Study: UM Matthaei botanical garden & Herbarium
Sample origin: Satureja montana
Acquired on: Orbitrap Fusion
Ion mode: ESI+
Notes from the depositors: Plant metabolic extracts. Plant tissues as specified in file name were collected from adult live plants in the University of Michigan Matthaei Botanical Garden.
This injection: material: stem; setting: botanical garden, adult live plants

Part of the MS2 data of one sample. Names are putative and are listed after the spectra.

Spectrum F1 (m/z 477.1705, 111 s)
[85.018,409]
[99.883,410]
[134.032,5717] C4H5N3NaO+
[185.963,435]
[201.071,434]
[250.079,9999]
[330.940,516]
[335.099,1201] C14H15N4O6+
[335.138,604]
[437.378,460]
Spectrum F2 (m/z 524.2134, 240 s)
[137.060,9999] C8H9O2+
[147.044,1542] C9H7O2+
[161.060,2370] C10H9O2+
[163.075,929] C10H11O2+
[173.059,568]
[277.086,692] C18H13O3+
[297.112,4218] C18H17O4+
[309.112,1488]
[315.122,727] C18H19O5+
[327.122,1429] C19H19O5+
Spectrum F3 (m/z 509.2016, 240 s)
[120.012,548]
[137.060,2971] C8H9O2+
[149.059,891] C9H9O2+
[151.075,4387] C9H11O2+
[175.075,2553] C11H11O2+
[271.096,1940] C16H15O4+
[273.112,1876] C16H17O4+
[299.127,4768] C18H19O4+
[317.138,9999] C18H21O5+
Spectrum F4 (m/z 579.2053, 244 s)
[82.903,328]
[127.006,286]
[219.063,498] C10H12NaO4+
[220.071,696] C10H13NaO4+•
[334.982,572]
[335.021,1056] C9H12NaO12+
[382.124,1804] C16H23NaO9+•
[417.151,1636] C20H26NaO8+
[491.187,311] C23H32NaO10+ loss of C3H4O3
[579.205,9999] C26H36NaO13+ (precursor)
Spectrum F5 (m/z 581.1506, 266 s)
[70.050,246]
[82.908,330]
[287.055,9999] C15H11O6+
[334.979,316]
[335.016,1096]
[375.416,279]
[449.108,8070] C21H21O11+
Spectrum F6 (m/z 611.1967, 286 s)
[71.050,1783] C4H7O+
[85.029,2486] C4H5O2+
[129.055,1274] C6H9O3+
[177.055,598] C10H9O3+
[195.029,1163] C9H7O5+
[263.055,1326] C13H11O6+
[303.086,9999] C16H15O6+
[345.097,581] C18H17O7+
[369.097,747] C20H17O7+
[413.122,667] C22H21O8+
Spectrum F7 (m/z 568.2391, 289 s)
[85.029,449] C4H5O2+
[161.060,2939] C10H9O2+
[187.075,1041] C12H11O2+
[205.085,223]
[251.069,230]
[283.096,377]
[297.112,7558] C18H17O4+
[311.129,547] C19H19O4+
[329.138,9999] C19H21O5+
[335.015,315]
Spectrum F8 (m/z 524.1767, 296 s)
[147.044,205]
[181.049,9999] C9H9O4+
[199.060,1354] C9H11O5+
[325.091,1189] C15H17O8+
[335.040,334]
[343.102,1075] C15H19O9+

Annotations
F1 (477.1705): Ion formula C18H26N6NaO8+; adduct and structure open. This ion alone may not settle the call. Confidence 0.92.
F2 (524.2134): Likely formula C25H30O11 ([M+NH4]+, ion C25H34NO11+).
Structure candidates for C25H30O11 [M+NH4]+, most likely first: COc1cc(C2Oc3c(OC4OC(CO)C(O)C(O)C4O)cc(C=CCO)cc3C2CO)ccc1O 6%; COc1cc(C2Oc3cc(C=CCO)ccc3OC2CO)ccc1OC1OC(CO)C(O)C(O)C1O (in silico) 4%; something else 90%
F3 (509.2016): Ion formula C25H33O11+; adduct and structure open. Confidence 0.99.
F4 (579.2053): Likely formula C26H36O13 ([M+Na]+, ion C26H36NaO13+). Likely class: Lignan glycosides. Confidence 0.92.
F5 (581.1506): Ion formula C26H29O15+; adduct and structure open.
F6 (611.1967): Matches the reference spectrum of Neohesperidin. Formula C28H34O15, ion [M+H]+, structure c1c(C2CC(=O)c3c(O)cc(OC4OC(CO)C(O)C(O)C4OC4OC(C)C(O)C(O)C4O)cc3O2)ccc(OC)c1O. Ambiguous: Hesperidin (COc1ccc(C2CC(=O)c3c(O)cc(OC4OC(COC5OC(C)C(O)C(O)C5O)C(O)C(O)C4O)cc3O2)cc1O) fits too. Belongs to Phenylpropanoids and polyketides / Flavonoids.
F7 (568.2391): Likely formula C27H34O12 ([M+NH4]+, ion C27H38NO12+). Confidence 0.99.
F8 (524.1767): Likely formula C24H26O12 ([M+NH4]+, ion C24H30NO12+). Likely class: Tannins.
Structure candidates for C24H26O12 [M+NH4]+, most likely first: COc1cc(C(=O)OCC2OC(Oc3ccccc3C=CC(=O)O)C(O)C(O)C2O)cc(OC)c1O (in silico) 13%; something else 87%
